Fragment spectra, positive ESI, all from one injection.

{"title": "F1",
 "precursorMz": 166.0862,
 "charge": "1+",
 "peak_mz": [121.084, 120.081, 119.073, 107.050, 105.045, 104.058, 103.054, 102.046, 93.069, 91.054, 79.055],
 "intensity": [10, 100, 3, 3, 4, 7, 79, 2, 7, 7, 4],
 "ann": ["", "C8H10N+ phenylalanine immonium", "", "C7H7O+ (loss of C2H5NO)", "", "", "C8H7+ (loss of CH5NO2)", "", "C7H9+ from *Cc1ccccc1", "C7H7+ benzyl/tropylium", "C6H7+ from *c1ccccc1"]}
Assignment: [M+H]+ of Phenylalanine (C9H11NO2); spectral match. NC(Cc1ccccc1)C(=O)O. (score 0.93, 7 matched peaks). Observed at 33 s.

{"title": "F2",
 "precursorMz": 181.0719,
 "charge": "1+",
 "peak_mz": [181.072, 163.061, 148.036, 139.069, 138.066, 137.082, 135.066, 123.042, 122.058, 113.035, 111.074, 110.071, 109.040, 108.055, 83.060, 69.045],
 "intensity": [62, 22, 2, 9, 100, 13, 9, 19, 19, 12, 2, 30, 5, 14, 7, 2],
 "ann": ["C7H9N4O2+ (precursor)", "C7H7N4O+ (loss of H2O)", "", "", "C6H8N3O+ (loss of HNCO)", "C6H9N4+ (loss of CO2)", "C6H7N4+ (loss of CH2O2)", "C5H5N3O+•", "C5H6N4+•", "C4H5N2O2+ (loss of C3H4N2)", "", "C5H8N3+ (loss of C2HNO2)", "", "C5H6N3+ (loss of C2H3NO2)", "C4H7N2+ (loss of C3H2N2O2)", "C3H5N2+"]}
Assignment: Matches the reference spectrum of Theobromine. Formula C7H8N4O2, ion [M+H]+, structure Cn1cnc2c1c(=O)[nH]c(=O)n2C. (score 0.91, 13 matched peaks). Observed at 40 s.

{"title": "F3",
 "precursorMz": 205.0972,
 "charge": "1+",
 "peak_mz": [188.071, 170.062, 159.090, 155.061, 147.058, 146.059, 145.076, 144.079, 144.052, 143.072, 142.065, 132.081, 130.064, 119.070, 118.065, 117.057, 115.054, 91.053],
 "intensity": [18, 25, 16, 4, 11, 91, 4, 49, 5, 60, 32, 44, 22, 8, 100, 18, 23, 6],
 "ann": ["", "", "", "", "", "C9H8NO+ (loss of C2H5NO)", "", "", "", "C10H9N+•", "C10H8N+ (loss of CH5NO2)", "C9H10N+ from *Cc1c[nH]c2ccccc12", "C9H8N+ indolylmethyl (quinolinium)", "", "C8H8N+ from *c1c[nH]c2ccccc12", "C8H7N+•", "C9H7+ (loss of C2H6N2O2)", "C7H7+"]}
Assignment: C11H12N2O2, seen as [M+H]+. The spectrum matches Tryptophan, NC(Cc1c[nH]c2ccccc12)C(=O)O (MSI level 2). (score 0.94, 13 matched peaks). Observed at 58 s.

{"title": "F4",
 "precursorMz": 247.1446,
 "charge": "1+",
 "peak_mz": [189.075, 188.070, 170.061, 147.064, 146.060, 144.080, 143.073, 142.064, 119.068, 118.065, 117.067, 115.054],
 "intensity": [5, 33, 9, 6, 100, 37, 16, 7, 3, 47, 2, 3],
 "ann": ["", "C11H10NO2+ (loss of C3H9N)", "", "", "C9H8NO+", "C10H10N+", "C10H9N+•", "C10H8N+", "", "C8H8N+", "", ""]}
Assignment: Composition C14H19N2O2+; not identified further. Class: Carboxylic acids and derivatives. Confidence 1.00. Observed at 83 s.

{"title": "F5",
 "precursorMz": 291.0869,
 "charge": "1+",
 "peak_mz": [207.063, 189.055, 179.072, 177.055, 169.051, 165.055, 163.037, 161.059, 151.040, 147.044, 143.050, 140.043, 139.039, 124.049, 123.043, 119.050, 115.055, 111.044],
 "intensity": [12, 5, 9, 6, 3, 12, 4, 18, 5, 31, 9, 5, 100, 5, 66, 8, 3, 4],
 "ann": ["", "", "", "", "", "C9H9O3+", "", "C10H9O2+", "", "C9H7O2+", "", "", "C7H7O3+", "", "C7H7O2+", "C8H7O+", "", "C6H7O2+"]}
Assignment: Neutral formula C15H14O6 ([M+H]+); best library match epicatechin, SMILES Oc1cc(O)c2c(c1)OC(c1ccc(O)c(O)c1)C(O)C2. Ambiguous: 3`,4,4`,5,7-Pentahydroxyflavan (Oc1cc(O)c2c(c1)OC(c1ccc(O)c(O)c1)CC2O) fits too. Observed at 184 s.

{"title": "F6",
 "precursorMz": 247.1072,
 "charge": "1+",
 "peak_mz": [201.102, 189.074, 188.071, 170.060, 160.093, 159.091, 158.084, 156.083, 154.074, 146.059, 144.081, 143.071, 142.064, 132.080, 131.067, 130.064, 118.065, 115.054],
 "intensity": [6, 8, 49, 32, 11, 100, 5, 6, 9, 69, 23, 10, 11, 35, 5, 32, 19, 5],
 "ann": ["C12H13N2O+ (loss of CH2O2)", "", "C11H10NO2+ from *C(Cc1c[nH]c2ccccc12)C(=O)O", "C11H8NO+ (loss of C2H7NO2)", "", "C10H11N2+ tryptophan immonium", "", "", "", "C9H8NO+", "C10H10N+", "C7H11O3+", "C10H8N+", "C9H10N+ from *Cc1c[nH]c2ccccc12", "", "C9H8N+ indolylmethyl (quinolinium)", "C8H8N+ from *c1c[nH]c2ccccc12", "C9H7+"]}
Assignment: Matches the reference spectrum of N-Acetyltryptophan. Formula C13H14N2O3, ion [M+H]+, structure CC(=O)NC(Cc1c[nH]c2ccccc12)C(=O)O. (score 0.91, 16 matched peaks). Observed at 219 s.

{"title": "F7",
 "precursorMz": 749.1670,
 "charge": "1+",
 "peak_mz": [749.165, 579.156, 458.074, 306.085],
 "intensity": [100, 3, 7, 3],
 "ann": ["C37H37N2O9S3+ (precursor)", "", "C19H24NO6S3+", "C8H20NO9S+"]}
Assignment: Composition C37H37N2O9S3+; not identified further. Confidence 0.94. Observed at 264 s.

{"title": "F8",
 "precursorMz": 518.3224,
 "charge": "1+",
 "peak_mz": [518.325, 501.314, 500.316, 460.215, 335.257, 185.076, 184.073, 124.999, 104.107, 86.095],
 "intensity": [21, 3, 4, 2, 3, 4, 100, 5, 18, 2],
 "ann": ["C26H49NO7P+ (precursor)", "", "", "", "", "", "C5H15NO4P+", "C2H6O4P+", "C5H14NO+", ""]}
Assignment: lysophosphatidylcholine; LPC 18:3; C26H48NO7P; [M+H]+. The chain is known only by its carbons and double bonds. Observed at 390 s.

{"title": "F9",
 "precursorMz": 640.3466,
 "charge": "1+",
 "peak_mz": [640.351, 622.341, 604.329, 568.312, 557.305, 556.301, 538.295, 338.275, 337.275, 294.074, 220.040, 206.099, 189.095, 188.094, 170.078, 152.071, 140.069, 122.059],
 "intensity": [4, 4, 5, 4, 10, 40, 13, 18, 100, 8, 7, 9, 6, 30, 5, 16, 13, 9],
 "ann": ["C29H55NO12P+ (precursor)", "", "", "", "", "C28H47NO8P+ (loss of CH8O4)", "C21H49NO12P+", "", "C24H35N+•", "", "", "", "", "", "", "C8H10NO2+", "", "C7H8NO+"]}
Assignment: Likely formula C29H54NO12P ([M+H]+, ion C29H55NO12P+). Confidence 0.98. Observed at 399 s.
Candidates for C29H54NO12P [M+H]+, with the chance of each: 44% CCCCCC=CCC=CCCCCCCCC(=O)OCC(O)COP(=O)(O)OCCNCC1(O)OCC(O)C(O)C1O | 27% CCCCCC=CCC=CCCCCCCCC(=O)OC(CO)COP(=O)(O)OCCNCC1(O)OCC(O)C(O)C1O | 6% Hexosyl LPE 18:2, CCCCCC=CCC=CCCCCCCCC(=O)OC(CO)COP(=O)(O)OCCNC1OC(CO)C(O)C(O)C1O | 23% not listed

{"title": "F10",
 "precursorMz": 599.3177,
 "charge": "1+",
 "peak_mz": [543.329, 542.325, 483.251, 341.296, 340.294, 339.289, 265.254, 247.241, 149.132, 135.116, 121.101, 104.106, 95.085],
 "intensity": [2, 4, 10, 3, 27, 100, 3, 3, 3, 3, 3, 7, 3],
 "ann": ["", "", "C25H40O7P+", "", "", "C21H39O3+", "", "", "", "", "", "", ""]}
Assignment: Lipid LPI 18:1 (C27H51O12P, [M+H]+); chains and positions are not fixed. Confidence 0.93. Observed at 408 s.

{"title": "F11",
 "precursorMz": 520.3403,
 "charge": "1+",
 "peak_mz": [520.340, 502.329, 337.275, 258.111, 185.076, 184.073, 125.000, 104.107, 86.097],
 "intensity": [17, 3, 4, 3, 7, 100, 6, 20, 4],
 "ann": ["C26H51NO7P+ (precursor)", "", "", "", "", "C5H15NO4P+", "C2H6O4P+", "C5H14NO+", ""]}
Assignment: Fragments are those of a lysophosphatidylcholine. Mass fits LPC 18:2, C26H50NO7P, as [M+H]+. Observed at 410 s.

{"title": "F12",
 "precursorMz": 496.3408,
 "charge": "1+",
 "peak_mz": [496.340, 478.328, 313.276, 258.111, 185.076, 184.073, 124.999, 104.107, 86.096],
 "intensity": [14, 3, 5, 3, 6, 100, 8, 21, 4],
 "ann": ["C24H51NO7P+ (precursor)", "", "", "", "", "C5H15NO4P+", "C2H6O4P+", "C5H14NO+", "C5H12N+"]}
Assignment: lysophosphatidylcholine; LPC 16:0; C24H50NO7P; [M+H]+. Observed at 422 s.

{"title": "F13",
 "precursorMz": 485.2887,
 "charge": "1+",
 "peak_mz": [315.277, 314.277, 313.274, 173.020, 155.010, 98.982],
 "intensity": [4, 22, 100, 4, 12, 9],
 "ann": ["", "", "C19H37O3+", "C3H10O6P+", "C3H8O5P+", ""]}
Assignment: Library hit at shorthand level: LPG 16:0 | C22H45O9P | [M+H]+. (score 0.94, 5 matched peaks). Observed at 427 s.

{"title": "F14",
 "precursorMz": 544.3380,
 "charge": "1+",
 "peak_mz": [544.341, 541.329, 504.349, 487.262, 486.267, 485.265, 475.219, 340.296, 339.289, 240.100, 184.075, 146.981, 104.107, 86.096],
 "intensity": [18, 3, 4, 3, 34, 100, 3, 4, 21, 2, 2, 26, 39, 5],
 "ann": ["C26H52NNaO7P+ (precursor)", "", "", "", "", "C23H43NaO7P+ (loss of C3H9N)", "", "", "C21H39O3+", "", "", "C2H5NaO4P+", "C5H14NO+", "C5H12N+"]}
Assignment: Likely formula C26H52NO7P ([M+Na]+, ion C26H52NNaO7P+). Confidence 0.99. Observed at 432 s.

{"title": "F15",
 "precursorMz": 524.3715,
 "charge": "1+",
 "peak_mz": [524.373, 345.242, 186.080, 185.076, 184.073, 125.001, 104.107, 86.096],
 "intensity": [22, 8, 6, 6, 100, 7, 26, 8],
 "ann": ["C26H55NO7P+ (precursor)", "", "", "", "C5H15NO4P+", "", "C5H14NO+", "C5H12N+"]}
Assignment: Level 3: LPC 18:0 | C26H54NO7P | [M+H]+. Observed at 460 s.

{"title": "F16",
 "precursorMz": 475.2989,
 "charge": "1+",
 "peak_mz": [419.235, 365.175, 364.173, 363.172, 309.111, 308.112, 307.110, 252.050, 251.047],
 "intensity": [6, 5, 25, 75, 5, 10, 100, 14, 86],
 "ann": ["C24H36O4P+ (loss of C4H8)", "", "", "C20H28O4P+", "", "", "C16H20O4P+", "", "C12H12O4P+"]}
Assignment: Likely formula C28H43O4P ([M+H]+, ion C28H44O4P+). Confidence 0.90. Observed at 494 s.
Candidates for C28H43O4P [M+H]+, with the chance of each: 30% bis(2,4-ditert-butylphenyl) hydrogen phosphate, CC(C)(C)c1ccc(OP(=O)(O)Oc2ccc(C(C)(C)C)cc2C(C)(C)C)c(C(C)(C)C)c1 | 7% bis(2,6-ditert-butylphenyl) hydrogen phosphate, CC(C)(C)c1cccc(C(C)(C)C)c1OP(=O)(O)Oc1c(C(C)(C)C)cccc1C(C)(C)C | 4% CC(C)(C)CC(C)(C)c1ccc(OP(=O)(O)Oc2ccc(C(C)(C)CC(C)(C)C)cc2)cc1 | 3% bis(3,5-ditert-butylphenyl) hydrogen phosphate, CC(C)(C)c1cc(OP(=O)(O)Oc2cc(C(C)(C)C)cc(C(C)(C)C)c2)cc(C(C)(C)C)c1 | 56% not listed

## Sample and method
Source given for the study: food metagenome
Instrument: maXis
Preparation in this study: Ethanol extraction of food; C18 reversed-phase UHPLC, Bruker maXis Impact QTOF, positive polarity LC-MS/MS.
Extract: ethanol
Method: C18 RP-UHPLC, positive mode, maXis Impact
Material: MMs_Peanut_Chocolate_Candies
Dataset: GFOP - Food - Plate23 candy complex
Keywords: Global FoodOmics, GFOP, food, candy, complex foods, metabolome
MassIVE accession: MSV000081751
